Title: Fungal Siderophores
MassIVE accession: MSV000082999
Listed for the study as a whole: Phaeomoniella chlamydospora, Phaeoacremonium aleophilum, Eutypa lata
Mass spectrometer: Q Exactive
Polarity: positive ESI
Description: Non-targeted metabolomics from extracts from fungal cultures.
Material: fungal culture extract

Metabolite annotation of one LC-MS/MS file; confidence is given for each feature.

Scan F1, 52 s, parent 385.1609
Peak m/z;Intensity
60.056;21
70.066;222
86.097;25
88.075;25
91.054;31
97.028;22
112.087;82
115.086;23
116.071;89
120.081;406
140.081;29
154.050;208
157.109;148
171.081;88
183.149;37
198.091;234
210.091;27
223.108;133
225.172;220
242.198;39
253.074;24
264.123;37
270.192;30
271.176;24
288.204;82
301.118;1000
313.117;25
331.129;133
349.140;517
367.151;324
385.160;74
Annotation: Likely formula C17H24N2O8 ([M+H]+, ion C17H25N2O8+). Class: Carboxylic acids and derivatives.
Candidates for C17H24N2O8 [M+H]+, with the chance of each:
  O=C(O)CNC(=O)C(Cc1ccccc1)NCC(=O)C(O)C(O)C(O)CO (in silico) (7%)
  O=C(O)CNC(=O)C(Cc1ccccc1)NCC1(O)OC(CO)C(O)C1O (in silico) (3%)
  something else (90%)
Peak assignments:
  385.160: C17H25N2O8+ precursor
  367.151: C17H23N2O7+ loss of H2O
  349.140: C17H21N2O6+ loss of 2 H2O
  331.129: C17H19N2O5+ loss of 3 H2O
  301.118: C16H17N2O4+ loss of CH8O4
  223.108: C11H15N2O3+ loss of C6H10O5
  198.091: C13H12NO+ loss of C4H13NO7
  171.081: C12H11O+
  154.050: C7H8NO3+
  120.081: C8H10N+
  116.071: C5H10NO2+
  70.066: C4H8N+

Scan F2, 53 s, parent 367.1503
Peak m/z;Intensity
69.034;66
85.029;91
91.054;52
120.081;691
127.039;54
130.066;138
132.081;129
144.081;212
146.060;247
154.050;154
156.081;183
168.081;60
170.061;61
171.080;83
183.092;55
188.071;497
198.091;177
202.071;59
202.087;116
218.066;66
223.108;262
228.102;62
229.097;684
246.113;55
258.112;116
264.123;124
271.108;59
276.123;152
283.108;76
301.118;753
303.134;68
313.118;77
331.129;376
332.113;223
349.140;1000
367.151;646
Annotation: Likely formula C17H22N2O7 ([M+H]+, ion C17H23N2O7+).
Peak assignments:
  367.151: C17H23N2O7+ precursor
  349.140: C17H21N2O6+ loss of H2O
  332.113: C17H18NO6+ loss of H2O + NH3
  331.129: C17H19N2O5+ loss of 2 H2O
  313.118: C17H17N2O4+ loss of 3 H2O
  303.134: C16H19N2O4+ loss of CH2O2 + H2O
  301.118: C16H17N2O4+ loss of CH6O3
  283.108: C16H15N2O3+ loss of CH8O4
  276.123: C15H18NO4+ loss of C2H5NO3
  271.108: C15H15N2O3+ loss of C2H8O4
  264.123: C14H18NO4+ loss of C3H5NO3
  258.112: C15H16NO3+ loss of C2H7NO4
  246.113: C14H16NO3+ loss of C3H7NO4
  229.097: C13H13N2O2+ loss of C4H10O5
  228.102: C14H14NO2+ loss of C3H9NO5
  223.108: C11H15N2O3+ loss of C6H8O4
  218.066: C8H12NO6+ loss of C9H11NO
  202.087: C12H12NO2+ loss of C5H11NO5
  202.071: C8H12NO5+ loss of C9H11NO2
  198.091: C13H12NO+ loss of C4H11NO6
  188.071: C11H10NO2+ loss of C6H13NO5
  183.092: C12H11N2+ loss of C5H12O7
  171.080: C12H11O+ loss of C5H12N2O6
  170.061: C11H8NO+ loss of C6H15NO6
  168.081: C12H10N+ loss of C5H13NO7
  156.081: C11H10N+
  154.050: C7H8NO3+
  146.060: C9H8NO+
  144.081: C10H10N+
  132.081: C9H10N+
  130.066: C9H8N+
  127.039: C6H7O3+
  120.081: C8H10N+
  91.054: C7H7+
  85.029: C4H5O2+
  69.034: C4H5O+

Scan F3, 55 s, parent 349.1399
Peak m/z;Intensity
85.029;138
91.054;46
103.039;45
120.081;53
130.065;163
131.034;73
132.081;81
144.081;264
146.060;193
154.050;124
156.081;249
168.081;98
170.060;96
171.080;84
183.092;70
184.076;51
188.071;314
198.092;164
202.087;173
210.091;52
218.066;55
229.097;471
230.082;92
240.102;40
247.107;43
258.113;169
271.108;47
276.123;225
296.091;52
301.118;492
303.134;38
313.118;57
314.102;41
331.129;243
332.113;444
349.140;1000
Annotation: Composition C17H21N2O6+; not identified further.
Peak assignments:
  349.140: C17H21N2O6+ precursor
  332.113: C17H18NO6+ loss of NH3
  331.129: C17H19N2O5+ loss of H2O
  314.102: C17H16NO5+ loss of H2O + NH3
  313.118: C17H17N2O4+ loss of 2 H2O
  303.134: C16H19N2O4+ loss of CH2O2
  301.118: C16H17N2O4+ loss of CH4O2
  296.091: C17H14NO4+ loss of 2 H2O + NH3
  276.123: C15H18NO4+ loss of C2H3NO2
  271.108: C15H15N2O3+ loss of C2H6O3
  258.113: C15H16NO3+ loss of C2H5NO3
  247.107: C13H15N2O3+ loss of C4H6O3
  240.102: C15H14NO2+ loss of C2H7NO4
  230.082: C13H12NO3+ loss of C4H9NO3
  229.097: C13H13N2O2+ loss of C4H8O4
  218.066: C8H12NO6+ loss of C9H9N
  210.091: C14H12NO+ loss of C3H9NO5
  202.087: C12H12NO2+ loss of C5H9NO4
  198.092: C13H12NO+ loss of C4H9NO5
  188.071: C11H10NO2+ loss of C6H11NO4
  184.076: C12H10NO+ loss of C5H11NO5
  183.092: C12H11N2+ loss of C5H10O6
  171.080: C12H11O+ loss of C5H10N2O5
  170.060: C11H8NO+ loss of C6H13NO5
  168.081: C12H10N+ loss of C5H11NO6
  156.081: C11H10N+ loss of C6H11NO6
  154.050: C7H8NO3+ loss of C10H13NO3
  146.060: C9H8NO+
  144.081: C10H10N+
  132.081: C9H10N+
  131.034: C5H7O4+
  130.065: C9H8N+
  120.081: C8H10N+
  103.039: C4H7O3+
  91.054: C7H7+
  85.029: C4H5O2+

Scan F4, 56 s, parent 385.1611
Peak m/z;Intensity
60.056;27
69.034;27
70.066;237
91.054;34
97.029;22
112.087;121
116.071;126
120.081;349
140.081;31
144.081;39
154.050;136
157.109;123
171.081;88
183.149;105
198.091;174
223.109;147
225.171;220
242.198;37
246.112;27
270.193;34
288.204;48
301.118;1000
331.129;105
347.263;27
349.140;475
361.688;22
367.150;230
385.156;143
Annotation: Likely formula C17H24N2O8 ([M+H]+, ion C17H25N2O8+). Class: Carboxylic acids and derivatives.
Candidates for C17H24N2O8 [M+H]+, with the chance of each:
  O=C(O)CNC(=O)C(Cc1ccccc1)NCC(=O)C(O)C(O)C(O)CO (in silico) (7%)
  O=C(O)CNC(=O)C(Cc1ccccc1)NCC1(O)OC(CO)C(O)C1O (in silico) (3%)
  something else (90%)
Peak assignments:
  367.150: C17H23N2O7+ loss of H2O
  349.140: C17H21N2O6+ loss of 2 H2O
  331.129: C17H19N2O5+ loss of 3 H2O
  301.118: C16H17N2O4+ loss of CH8O4
  223.109: C11H15N2O3+ loss of C6H10O5
  198.091: C13H12NO+ loss of C4H13NO7
  183.149: C10H19N2O+
  171.081: C12H11O+
  154.050: C7H8NO3+
  120.081: C8H10N+
  116.071: C5H10NO2+
  70.066: C4H8N+

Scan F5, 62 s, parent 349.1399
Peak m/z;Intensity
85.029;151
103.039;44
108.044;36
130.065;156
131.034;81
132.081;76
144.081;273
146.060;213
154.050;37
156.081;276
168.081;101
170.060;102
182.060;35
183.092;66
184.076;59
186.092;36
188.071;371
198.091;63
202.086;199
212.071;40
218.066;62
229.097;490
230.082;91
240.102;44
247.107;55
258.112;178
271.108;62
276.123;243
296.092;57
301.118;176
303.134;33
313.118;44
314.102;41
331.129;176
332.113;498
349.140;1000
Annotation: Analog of 1-beta-D-Glucopyranosyl-L-tryptophan (NC(Cc1cn(C2OC(CO)C(O)C(O)C2O)c2ccccc12)C(=O)O); mass difference -18.0106, -H2O. Ion formula C17H21N2O6+. The scaffold is a hypothesis.
Peak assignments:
  349.140: C17H21N2O6+ precursor
  332.113: C17H18NO6+ loss of NH3
  314.102: C17H16NO5+ loss of H2O + NH3
  303.134: C16H19N2O4+ loss of CH2O2
  296.092: C17H14NO4+ loss of 2 H2O + NH3
  276.123: C15H18NO4+ loss of C2H3NO2
  258.112: C15H16NO3+ loss of C2H5NO3
  240.102: C15H14NO2+ loss of C2H7NO4
  230.082: C13H12NO3+ loss of C4H9NO3
  229.097: C13H13N2O2+ loss of C4H8O4
  218.066: C8H12NO6+ loss of C9H9N
  212.071: C13H10NO2+ loss of C4H11NO4
  202.086: C12H12NO2+ loss of C5H9NO4
  198.091: C13H12NO+ loss of C4H9NO5
  188.071: C11H10NO2+ loss of C6H11NO4
  186.092: C12H12NO+ loss of C5H9NO5
  184.076: C12H10NO+ loss of C5H11NO5
  183.092: C12H11N2+ loss of C5H10O6
  182.060: C12H8NO+ loss of C5H13NO5
  170.060: C11H8NO+ loss of C6H13NO5
  168.081: C12H10N+ loss of C5H11NO6
  156.081: C11H10N+ loss of C6H11NO6
  154.050: C7H8NO3+ loss of C10H13NO3
  146.060: C9H8NO+
  144.081: C10H10N+
  132.081: C9H10N+
  130.065: C9H8N+
  85.029: C4H5O2+

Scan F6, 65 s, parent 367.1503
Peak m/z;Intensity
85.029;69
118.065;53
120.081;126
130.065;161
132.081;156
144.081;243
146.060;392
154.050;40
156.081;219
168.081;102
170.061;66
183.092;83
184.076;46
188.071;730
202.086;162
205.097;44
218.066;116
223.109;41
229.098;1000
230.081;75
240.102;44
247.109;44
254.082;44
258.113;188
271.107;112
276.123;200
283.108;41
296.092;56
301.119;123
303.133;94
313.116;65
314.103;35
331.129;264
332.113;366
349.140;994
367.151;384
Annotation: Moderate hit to 1-beta-D-Glucopyranosyl-L-tryptophan, NC(Cc1cn(C2OC(CO)C(O)C(O)C2O)c2ccccc12)C(=O)O; C17H22N2O7 as [M+H]+. The formula is firmer than the structure. (Nucleosides, nucleotides, and analogues > Nucleoside and nucleotide analogues).
Peak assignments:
  367.151: C17H23N2O7+ precursor
  332.113: C17H18NO6+ loss of H2O + NH3
  314.103: C17H16NO5+ loss of 2 H2O + NH3
  303.133: C16H19N2O4+ loss of CH2O2 + H2O
  276.123: C15H18NO4+ loss of C2H5NO3
  258.113: C15H16NO3+ loss of C2H7NO4
  240.102: C15H14NO2+ loss of C2H9NO5
  230.081: C13H12NO3+ loss of C4H11NO4
  229.098: C13H13N2O2+ loss of C4H10O5
  218.066: C8H12NO6+ loss of C9H11NO
  202.086: C12H12NO2+ loss of C5H11NO5
  188.071: C11H10NO2+ loss of C6H13NO5
  184.076: C12H10NO+ loss of C5H13NO6
  183.092: C12H11N2+ loss of C5H12O7
  170.061: C11H8NO+ loss of C6H15NO6
  168.081: C12H10N+ loss of C5H13NO7
  156.081: C11H10N+
  154.050: C7H8NO3+
  146.060: C9H8NO+
  144.081: C10H10N+
  132.081: C9H10N+
  130.065: C9H8N+
  118.065: C8H8N+
  85.029: C4H5O2+

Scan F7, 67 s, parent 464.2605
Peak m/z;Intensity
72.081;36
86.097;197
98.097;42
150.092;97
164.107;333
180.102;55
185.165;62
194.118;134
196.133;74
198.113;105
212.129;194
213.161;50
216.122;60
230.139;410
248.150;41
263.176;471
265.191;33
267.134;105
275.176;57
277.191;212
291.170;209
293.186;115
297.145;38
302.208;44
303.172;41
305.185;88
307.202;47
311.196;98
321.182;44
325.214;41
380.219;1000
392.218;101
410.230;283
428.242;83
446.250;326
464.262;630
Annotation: Likely formula C20H37N3O9 ([M+H]+, ion C20H38N3O9+). Class: Carboxylic acids and derivatives.
Candidates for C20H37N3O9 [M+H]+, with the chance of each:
  CC(C)CC(NCC(=O)C(O)C(O)C(O)CO)C(=O)NC(CC(C)C)C(=O)NCC(=O)O (in silico) (11%)
  something else (89%)
Peak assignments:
  464.262: C20H38N3O9+ precursor
  446.250: C20H36N3O8+ loss of H2O
  428.242: C20H34N3O7+ loss of 2 H2O
  410.230: C20H32N3O6+ loss of 3 H2O
  392.218: C20H30N3O5+ loss of H8O4
  380.219: C19H30N3O5+ loss of CH8O4
  325.214: C17H29N2O4+ loss of C3H9NO5
  321.182: C17H25N2O4+ loss of C3H13NO5
  311.196: C16H27N2O4+ loss of C4H11NO5
  307.202: C17H27N2O3+ loss of C3H11NO6
  305.185: C17H25N2O3+ loss of C3H13NO6
  303.172: C17H23N2O3+ loss of C3H15NO6
  302.208: C14H28N3O4+ loss of C6H10O5
  248.150: C11H22NO5+
  230.139: C11H20NO4+
  216.122: C10H18NO4+
  213.161: C11H21N2O2+
  212.129: C11H18NO3+
  198.113: C10H16NO3+
  196.133: C11H18NO2+
  194.118: C11H16NO2+
  185.165: C10H21N2O+
  180.102: C10H14NO2+
  164.107: C10H14NO+
  150.092: C9H12NO+
  98.097: C6H12N+
  86.097: C5H12N+

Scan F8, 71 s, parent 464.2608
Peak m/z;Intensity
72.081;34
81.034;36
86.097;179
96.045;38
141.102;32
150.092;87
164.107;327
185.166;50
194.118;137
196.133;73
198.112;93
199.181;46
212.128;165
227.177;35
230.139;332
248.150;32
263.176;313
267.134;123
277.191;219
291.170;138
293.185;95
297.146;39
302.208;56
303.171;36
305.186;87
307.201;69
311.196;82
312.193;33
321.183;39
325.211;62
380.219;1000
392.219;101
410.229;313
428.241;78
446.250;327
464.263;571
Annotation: Likely formula C20H37N3O9 ([M+H]+, ion C20H38N3O9+). Class: Carboxylic acids and derivatives.
Candidates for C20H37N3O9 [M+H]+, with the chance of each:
  CC(C)CC(NCC(=O)C(O)C(O)C(O)CO)C(=O)NC(CC(C)C)C(=O)NCC(=O)O (in silico) (11%)
  something else (89%)
Peak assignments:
  464.263: C20H38N3O9+ precursor
  446.250: C20H36N3O8+ loss of H2O
  428.241: C20H34N3O7+ loss of 2 H2O
  410.229: C20H32N3O6+ loss of 3 H2O
  392.219: C20H30N3O5+ loss of H8O4
  380.219: C19H30N3O5+ loss of CH8O4
  325.211: C17H29N2O4+ loss of C3H9NO5
  311.196: C16H27N2O4+ loss of C4H11NO5
  307.201: C17H27N2O3+ loss of C3H11NO6
  305.186: C17H25N2O3+ loss of C3H13NO6
  302.208: C14H28N3O4+ loss of C6H10O5
  230.139: C11H20NO4+
  212.128: C11H18NO3+
  199.181: C11H23N2O+
  198.112: C10H16NO3+
  196.133: C11H18NO2+
  194.118: C11H16NO2+
  185.166: C10H21N2O+
  164.107: C10H14NO+
  150.092: C9H12NO+
  86.097: C5H12N+

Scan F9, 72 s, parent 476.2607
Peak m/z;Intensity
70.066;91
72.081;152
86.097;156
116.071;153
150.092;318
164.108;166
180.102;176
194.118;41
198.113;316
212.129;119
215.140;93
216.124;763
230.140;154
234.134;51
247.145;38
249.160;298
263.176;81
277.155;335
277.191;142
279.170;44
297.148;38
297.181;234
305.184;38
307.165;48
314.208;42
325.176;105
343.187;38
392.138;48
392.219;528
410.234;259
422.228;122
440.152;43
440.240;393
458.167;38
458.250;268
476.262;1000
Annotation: Likely formula C21H37N3O9 ([M+H]+, ion C21H38N3O9+). Class: Carboxylic acids and derivatives.
Peak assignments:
  476.262: C21H38N3O9+ precursor
  458.250: C21H36N3O8+ loss of H2O
  440.240: C21H34N3O7+ loss of 2 H2O
  422.228: C21H32N3O6+ loss of 3 H2O
  392.219: C20H30N3O5+ loss of CH8O4
  343.187: C16H27N2O6+ loss of C5H11NO3
  325.176: C16H25N2O5+ loss of C5H13NO4
  314.208: C15H28N3O4+ loss of C6H10O5
  297.181: C15H25N2O4+ loss of C6H13NO5
  297.148: C19H21O3+ loss of C2H17N3O6
  279.170: C15H23N2O3+ loss of C6H15NO6
  277.191: C16H25N2O2+ loss of C5H13NO7
  263.176: C15H23N2O2+
  249.160: C14H21N2O2+
  247.145: C14H19N2O2+
  234.134: C10H20NO5+
  230.140: C11H20NO4+
  216.124: C10H18NO4+
  215.140: C10H19N2O3+
  212.129: C11H18NO3+
  198.113: C10H16NO3+
  194.118: C11H16NO2+
  180.102: C10H14NO2+
  164.108: C10H14NO+
  150.092: C9H12NO+
  116.071: C5H10NO2+
  86.097: C5H12N+
  72.081: C4H10N+
  70.066: C4H8N+

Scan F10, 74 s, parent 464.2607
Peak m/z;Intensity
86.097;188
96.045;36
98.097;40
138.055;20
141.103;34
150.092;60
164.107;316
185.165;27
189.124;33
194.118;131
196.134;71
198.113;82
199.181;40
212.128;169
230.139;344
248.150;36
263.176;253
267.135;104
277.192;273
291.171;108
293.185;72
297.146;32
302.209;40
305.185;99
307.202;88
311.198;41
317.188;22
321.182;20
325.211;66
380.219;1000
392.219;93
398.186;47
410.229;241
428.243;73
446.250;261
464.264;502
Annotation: Likely formula C20H37N3O9 ([M+H]+, ion C20H38N3O9+). Class: Carboxylic acids and derivatives.
Candidates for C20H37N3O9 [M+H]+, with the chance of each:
  CC(C)CC(NCC(=O)C(O)C(O)C(O)CO)C(=O)NC(CC(C)C)C(=O)NCC(=O)O (in silico) (11%)
  something else (89%)
Peak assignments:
  464.264: C20H38N3O9+ precursor
  446.250: C20H36N3O8+ loss of H2O
  428.243: C20H34N3O7+ loss of 2 H2O
  410.229: C20H32N3O6+ loss of 3 H2O
  392.219: C20H30N3O5+ loss of H8O4
  380.219: C19H30N3O5+ loss of CH8O4
  325.211: C17H29N2O4+ loss of C3H9NO5
  311.198: C16H27N2O4+ loss of C4H11NO5
  307.202: C17H27N2O3+ loss of C3H11NO6
  305.185: C17H25N2O3+ loss of C3H13NO6
  230.139: C11H20NO4+
  212.128: C11H18NO3+
  198.113: C10H16NO3+
  196.134: C11H18NO2+
  194.118: C11H16NO2+
  164.107: C10H14NO+
  150.092: C9H12NO+
  86.097: C5H12N+

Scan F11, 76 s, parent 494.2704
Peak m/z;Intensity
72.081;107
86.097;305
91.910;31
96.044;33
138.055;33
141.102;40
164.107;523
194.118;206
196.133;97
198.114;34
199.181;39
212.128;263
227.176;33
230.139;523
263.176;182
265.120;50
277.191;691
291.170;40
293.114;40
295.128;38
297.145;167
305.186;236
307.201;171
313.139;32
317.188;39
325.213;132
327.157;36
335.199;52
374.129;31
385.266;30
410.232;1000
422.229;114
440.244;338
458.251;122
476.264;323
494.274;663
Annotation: Composition C21H40N3O10+; not identified further. Another ion of the same compound would help confirm this.
Peak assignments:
  494.274: C21H40N3O10+ precursor
  476.264: C21H38N3O9+ loss of H2O
  458.251: C21H36N3O8+ loss of 2 H2O
  440.244: C21H34N3O7+ loss of 3 H2O
  422.229: C21H32N3O6+ loss of H8O4
  410.232: C20H32N3O6+ loss of CH8O4
  335.199: C18H27N2O4+ loss of C3H13NO6
  325.213: C17H29N2O4+ loss of C4H11NO6
  265.120: C13H17N2O4+
  263.176: C15H23N2O2+
  230.139: C11H20NO4+
  212.128: C11H18NO3+
  196.133: C11H18NO2+
  194.118: C11H16NO2+
  164.107: C10H14NO+
  141.102: C7H13N2O+
  86.097: C5H12N+
  72.081: C4H10N+

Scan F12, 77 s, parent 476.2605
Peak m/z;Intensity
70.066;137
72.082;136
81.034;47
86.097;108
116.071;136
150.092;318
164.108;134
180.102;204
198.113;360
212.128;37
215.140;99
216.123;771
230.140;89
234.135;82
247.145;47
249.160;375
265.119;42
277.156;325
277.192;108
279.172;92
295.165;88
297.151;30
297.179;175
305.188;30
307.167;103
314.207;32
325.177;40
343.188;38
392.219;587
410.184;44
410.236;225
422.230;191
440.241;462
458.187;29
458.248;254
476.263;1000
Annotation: Likely formula C21H37N3O9 ([M+H]+, ion C21H38N3O9+). Class: Carboxylic acids and derivatives.
Peak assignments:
  476.263: C21H38N3O9+ precursor
  458.248: C21H36N3O8+ loss of H2O
  440.241: C21H34N3O7+ loss of 2 H2O
  422.230: C21H32N3O6+ loss of 3 H2O
  410.236: C18H36NO9+ loss of C3H2N2
  392.219: C20H30N3O5+ loss of CH8O4
  343.188: C16H27N2O6+ loss of C5H11NO3
  325.177: C16H25N2O5+ loss of C5H13NO4
  314.207: C15H28N3O4+ loss of C6H10O5
  297.179: C15H25N2O4+ loss of C6H13NO5
  295.165: C15H23N2O4+ loss of C6H15NO5
  279.172: C15H23N2O3+ loss of C6H15NO6
  277.192: C16H25N2O2+ loss of C5H13NO7
  249.160: C14H21N2O2+
  247.145: C14H19N2O2+
  234.135: C10H20NO5+
  230.140: C11H20NO4+
  216.123: C10H18NO4+
  215.140: C10H19N2O3+
  212.128: C11H18NO3+
  198.113: C10H16NO3+
  180.102: C10H14NO2+
  164.108: C10H14NO+
  150.092: C9H12NO+
  116.071: C5H10NO2+
  86.097: C5H12N+
  81.034: C5H5O+
  72.082: C4H10N+
  70.066: C4H8N+
